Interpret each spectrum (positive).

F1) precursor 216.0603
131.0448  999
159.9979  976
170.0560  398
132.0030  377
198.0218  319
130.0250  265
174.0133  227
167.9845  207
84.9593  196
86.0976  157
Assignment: Ion C7H10N3O5+; neutral C7H9N3O5, RDBE 5; structure open. Retention time: 141 s.
Peaks: 130.0250 C3H4N3O3+ (C4H6O2 lost); 131.0448 C4H7N2O3+ (C3H3NO2 lost); 159.9979 C3H2N3O5+ (C4H8 lost); 170.0560 C6H8N3O3+ (CH2O2 lost); 174.0133 C4H4N3O5+ (C3H6 lost)

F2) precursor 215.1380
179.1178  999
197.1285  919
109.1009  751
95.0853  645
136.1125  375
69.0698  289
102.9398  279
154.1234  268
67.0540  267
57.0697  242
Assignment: Ion C10H19N2O3+, likely [M+H]+ of C10H18N2O3; structure open. (p = 0.94). Retention time: 151 s.
Ranked candidates for C10H18N2O3 [M+H]+: 0.30 Dethiobiotin, CC1NC(=O)NC1CCCCCC(=O)O; 0.09 6-(2-oxo-1,3-diazinan-4-yl)hexanoic acid, O=C(O)CCCCCC1CCNC(=O)N1; 0.06 CCC1NC(=O)NC1CCCCC(=O)O (in silico); 0.03 6-[(4R,5R)-5-(hydroxymethyl)-2-oxoimidazolidin-4-yl]hexanal, O=CCCCCCC1NC(=O)NC1CO; 0.52 none of these
Peaks: 57.0697 C4H9+ (C6H10N2O3 lost); 67.0540 C5H7+ (C5H12N2O3 lost); 69.0698 C5H9+ (C5H10N2O3 lost); 95.0853 C7H11+ (C3H8N2O3 lost); 109.1009 C8H13+ (C2H6N2O3 lost); 136.1125 C9H14N+ (CH5NO3 lost); 154.1234 C9H16NO+ (CH3NO2 lost); 179.1178 C10H15N2O+ (2 H2O lost); 197.1285 C10H17N2O2+ (H2O lost)

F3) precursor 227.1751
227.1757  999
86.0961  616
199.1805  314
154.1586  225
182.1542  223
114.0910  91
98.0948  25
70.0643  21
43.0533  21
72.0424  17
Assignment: Ion formula C12H23N2O2+; adduct and structure open. (p = 1.00). Retention time: 188 s.
Peaks: 86.0961 C5H12N+ (C7H11NO2 lost); 114.0910 C6H12NO+ (C6H11NO lost); 154.1586 C10H20N+ (C2H3NO2 lost); 182.1542 C11H20NO+ (CH3NO lost); 199.1805 C11H23N2O+ (CO lost); 227.1757 C12H23N2O2+ precursor

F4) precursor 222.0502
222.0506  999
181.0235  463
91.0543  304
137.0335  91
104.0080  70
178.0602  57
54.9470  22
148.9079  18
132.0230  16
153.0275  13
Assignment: Tentative composition C9H8N3O4+. (p = 0.78). Retention time: 194 s.
Peaks: 91.0543 C7H7+ (C2HN3O4 lost); 137.0335 C6H5N2O2+ (C3H3NO2 lost); 178.0602 C8H8N3O2+ (CO2 lost); 181.0235 C7H5N2O4+ (C2H3N lost); 222.0506 C9H8N3O4+ precursor

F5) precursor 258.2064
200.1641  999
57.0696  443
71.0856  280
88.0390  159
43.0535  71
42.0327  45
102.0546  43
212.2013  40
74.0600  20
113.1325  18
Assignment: Ion C14H28NO3+, likely [M+H]+ of C14H27NO3; structure open. (p = 0.74). Retention time: 207 s.
Peaks: 42.0327 C2H4N+; 43.0535 C3H7+; 57.0696 C4H9+; 71.0856 C5H11+ (C9H17NO3 lost); 88.0390 C3H6NO2+ (C11H22O lost); 102.0546 C4H8NO2+ (C10H20O lost); 200.1641 C11H22NO2+ (C3H6O lost)

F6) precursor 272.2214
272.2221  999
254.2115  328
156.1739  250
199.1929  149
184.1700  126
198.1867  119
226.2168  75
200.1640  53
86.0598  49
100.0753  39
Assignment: Ion formula C15H30NO3+; adduct and structure open. (p = 1.00). Retention time: 211 s.
Peaks: 86.0598 C4H8NO+ (C11H22O2 lost); 100.0753 C5H10NO+ (C10H20O2 lost); 156.1739 C10H22N+ (C5H8O3 lost); 184.1700 C11H22NO+ (C4H8O2 lost); 200.1640 C11H22NO2+ (C4H8O lost); 226.2168 C14H28NO+ (CH2O2 lost); 254.2115 C15H28NO2+ (H2O lost); 272.2221 C15H30NO3+ precursor

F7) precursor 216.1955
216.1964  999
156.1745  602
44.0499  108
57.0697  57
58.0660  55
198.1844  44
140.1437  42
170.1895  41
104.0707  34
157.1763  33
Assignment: Ion C12H26NO2+, likely [M+H]+ of C12H25NO2; structure open. (p = 0.93). Retention time: 217 s.
Ranked candidates for C12H25NO2 [M+H]+: 0.12 methyl (2S)-2-(octylamino)propanoate, CCCCCCCCNC(C)C(=O)OC; 0.04 3-(octylamino)butanoic acid, CCCCCCCCNC(C)CC(=O)O; 0.84 none of these
Peaks: 44.0499 C2H6N+ (C10H20O2 lost); 57.0697 C4H9+ (C8H17NO2 lost); 58.0660 C3H8N+ (C9H18O2 lost); 104.0707 C4H10NO2+ (C8H16 lost); 140.1437 C9H18N+ (C3H8O2 lost); 156.1745 C10H22N+ (C2H4O2 lost); 170.1895 C11H24N+ (CH2O2 lost); 198.1844 C12H24NO+ (H2O lost); 216.1964 C12H26NO2+ precursor

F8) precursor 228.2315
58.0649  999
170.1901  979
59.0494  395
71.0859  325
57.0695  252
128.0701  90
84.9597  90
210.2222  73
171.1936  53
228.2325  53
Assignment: Ion C14H30NO+, likely [M+H]+ of C14H29NO; structure open. (p = 0.94). Retention time: 221 s.
Peaks: 57.0695 C4H9+ (C10H21NO lost); 58.0649 C3H8N+ (C11H22O lost); 59.0494 C3H7O+ (C11H23N lost); 71.0859 C5H11+ (C9H19NO lost); 170.1901 C11H24N+ (C3H6O lost); 210.2222 C14H28N+ (H2O lost); 228.2325 C14H30NO+ precursor

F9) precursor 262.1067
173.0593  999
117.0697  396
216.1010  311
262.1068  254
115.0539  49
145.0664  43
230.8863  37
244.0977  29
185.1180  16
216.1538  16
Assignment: Ion C14H16NO4+, likely [M+H]+ of C14H15NO4; structure open. (p = 0.99). Retention time: 227 s.
Ranked candidates for C14H15NO4 [M+H]+: 0.13 Cc1cc2cc(C(=O)NC(C)C(=O)O)oc2cc1C; 0.08 Cc1c(C(=O)NC(C)C(=O)O)oc2c(C)cccc12; 0.79 none of these
Peaks: 115.0539 C9H7+ (C5H9NO4 lost); 117.0697 C9H9+ (C5H7NO4 lost); 173.0593 C11H9O2+ (C3H7NO2 lost); 216.1010 C13H14NO2+ (CH2O2 lost); 262.1068 C14H16NO4+ precursor

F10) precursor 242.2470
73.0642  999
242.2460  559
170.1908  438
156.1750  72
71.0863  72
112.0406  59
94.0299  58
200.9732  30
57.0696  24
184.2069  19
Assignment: Ion formula C15H32NO+; adduct and structure open. (p = 0.98). Retention time: 254 s.
Peaks: 71.0863 C5H11+ (C10H21NO lost); 73.0642 C4H9O+ (C11H23N lost); 156.1750 C10H22N+ (C5H10O lost); 170.1908 C11H24N+ (C4H8O lost); 242.2460 C15H32NO+ precursor

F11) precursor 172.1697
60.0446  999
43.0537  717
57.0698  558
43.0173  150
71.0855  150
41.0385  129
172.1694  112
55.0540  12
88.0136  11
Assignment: Ion C10H22NO+, likely [M+H]+ of C10H21NO; structure open. (p = 0.99). Retention time: 263 s.
Ranked candidates for C10H21NO [M+H]+: 0.33 N-octylacetamide, CCCCCCCCNC(C)=O; 0.04 N-(6-methylheptyl)acetamide, CC(=O)NCCCCCC(C)C; 0.63 none of these
Peaks: 41.0385 C3H5+ (C7H17NO lost); 43.0173 C2H3O+ (C8H19N lost); 43.0537 C3H7+ (C7H15NO lost); 57.0698 C4H9+ (C6H13NO lost); 60.0446 C2H6NO+ (C8H16 lost); 71.0855 C5H11+ (C5H11NO lost); 172.1694 C10H22NO+ precursor

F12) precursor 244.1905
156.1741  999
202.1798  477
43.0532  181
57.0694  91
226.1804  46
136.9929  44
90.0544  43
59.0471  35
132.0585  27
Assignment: Ion C13H26NO3+, likely [M+H]+ of C13H25NO3; structure open. (p = 0.98). Retention time: 274 s.
Ranked candidates for C13H25NO3 [M+H]+: 0.07 CCCCCCCCN(C(C)=O)C(C)C(=O)O (in silico); 0.06 2-acetamidoundecanoic acid, CCCCCCCCCC(NC(C)=O)C(=O)O; 0.87 none of these
Peaks: 43.0532 C3H7+; 57.0694 C4H9+ (C9H17NO3 lost); 90.0544 C3H8NO2+ (C10H18O lost); 156.1741 C10H22N+ (C3H4O3 lost); 202.1798 C11H24NO2+ (C2H2O lost); 226.1804 C13H24NO2+ (H2O lost)

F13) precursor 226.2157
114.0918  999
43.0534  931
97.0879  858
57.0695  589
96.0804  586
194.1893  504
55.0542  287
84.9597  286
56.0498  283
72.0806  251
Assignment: Ion formula C14H28NO+; adduct and structure open. (p = 1.00). Retention time: 281 s.
Peaks: 43.0534 C3H7+ (C11H21NO lost); 55.0542 C4H7+ (C10H21NO lost); 56.0498 C3H6N+ (C11H22O lost); 57.0695 C4H9+ (C10H19NO lost); 72.0806 C4H10N+ (C10H18O lost); 96.0804 C6H10N+ (C8H18O lost); 114.0918 C6H12NO+ (C8H16 lost); 194.1893 C13H24N+ (CH4O lost)

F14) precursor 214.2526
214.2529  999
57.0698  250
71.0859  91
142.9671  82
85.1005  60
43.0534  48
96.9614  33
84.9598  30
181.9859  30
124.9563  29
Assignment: Ion formula C14H32N+; adduct and structure open. (p = 1.00). Retention time: 304 s.
Peaks: 43.0534 C3H7+ (C11H25N lost); 57.0698 C4H9+ (C10H23N lost); 71.0859 C5H11+ (C9H21N lost); 85.1005 C6H13+ (C8H19N lost); 214.2529 C14H32N+ precursor

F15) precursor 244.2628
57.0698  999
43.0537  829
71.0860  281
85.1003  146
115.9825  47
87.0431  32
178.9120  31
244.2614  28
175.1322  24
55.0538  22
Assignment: Ion formula C15H34NO+; adduct and structure open. (p = 1.00). Retention time: 322 s.
Peaks: 43.0537 C3H7+; 57.0698 C4H9+ (C11H25NO lost); 71.0860 C5H11+ (C10H23NO lost); 85.1003 C6H13+ (C9H21NO lost); 244.2614 C15H34NO+ precursor

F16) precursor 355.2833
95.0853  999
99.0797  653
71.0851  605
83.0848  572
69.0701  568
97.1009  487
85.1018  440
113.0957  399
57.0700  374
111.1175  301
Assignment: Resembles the [M+H-H2O]+ spectrum of MG 16:1 (m/z 311.2581); the precursor differs by +C2H4O. Ion formula C21H39O4+. The link is tentative. Retention time: 327 s.
Peaks: 57.0700 C4H9+; 69.0701 C5H9+; 71.0851 C5H11+; 83.0848 C6H11+; 85.1018 C6H13+; 95.0853 C7H11+; 97.1009 C7H13+; 99.0797 C6H11O+; 111.1175 C8H15+; 113.0957 C7H13O+

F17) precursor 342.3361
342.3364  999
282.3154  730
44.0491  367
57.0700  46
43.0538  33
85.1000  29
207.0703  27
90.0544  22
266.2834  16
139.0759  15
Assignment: Ion C21H44NO2+, likely [M+H]+ of C21H43NO2; structure open. (p = 0.99). Retention time: 368 s.
Ranked candidates for C21H43NO2 [M+H]+: 0.41 3-(octadecylamino)propanoic acid, CCCCCCCCCCCCCCCCCCNCCC(=O)O; 0.59 none of these
Peaks: 43.0538 C3H7+; 44.0491 C2H6N+; 57.0700 C4H9+; 85.1000 C6H13+; 282.3154 C19H40N+ (C2H4O2 lost); 342.3364 C21H44NO2+ precursor

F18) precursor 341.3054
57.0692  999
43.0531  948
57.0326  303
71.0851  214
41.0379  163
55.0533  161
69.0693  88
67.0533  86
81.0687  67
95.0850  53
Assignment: Ion C21H41O3+, likely [M+H]+ of C21H40O3; structure open. (p = 0.75). Retention time: 386 s.
Ranked candidates for C21H40O3 [M+H]+: 0.33 Glycidyl stearate, CCCCCCCCCCCCCCCCCC(=O)OCC1CO1; 0.04 oxiran-2-ylmethyl 16-methylheptadecanoate, CC(C)CCCCCCCCCCCCCCC(=O)OCC1CO1; 0.04 oxiran-2-ylmethyl 2-octyldecanoate, CCCCCCCCC(CCCCCCCC)C(=O)OCC1CO1; 0.59 none of these
Peaks: 41.0379 C3H5+; 43.0531 C3H7+; 55.0533 C4H7+; 57.0326 C3H5O+; 57.0692 C4H9+; 67.0533 C5H7+; 69.0693 C5H9+; 71.0851 C5H11+; 81.0687 C6H9+; 95.0850 C7H11+

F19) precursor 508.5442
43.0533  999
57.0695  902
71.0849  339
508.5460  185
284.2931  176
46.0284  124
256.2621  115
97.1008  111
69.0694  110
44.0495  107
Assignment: Tentative composition C34H70NO+. (p = 0.82). Retention time: 529 s.
Peaks: 43.0533 C3H7+; 44.0495 C2H6N+; 46.0284 CH4NO+; 57.0695 C4H9+; 69.0694 C5H9+; 71.0849 C5H11+; 97.1008 C7H13+; 256.2621 C16H34NO+; 284.2931 C18H38NO+; 508.5460 C34H70NO+ precursor

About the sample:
Organism or sample type: Phaeobacter piscinae
MS platform: 6540 Q-TOF LC/MS
Genome: PRJNA266107
Genotype: tdaB deletion mutant
Time: 72 h
Strain: S26
Title: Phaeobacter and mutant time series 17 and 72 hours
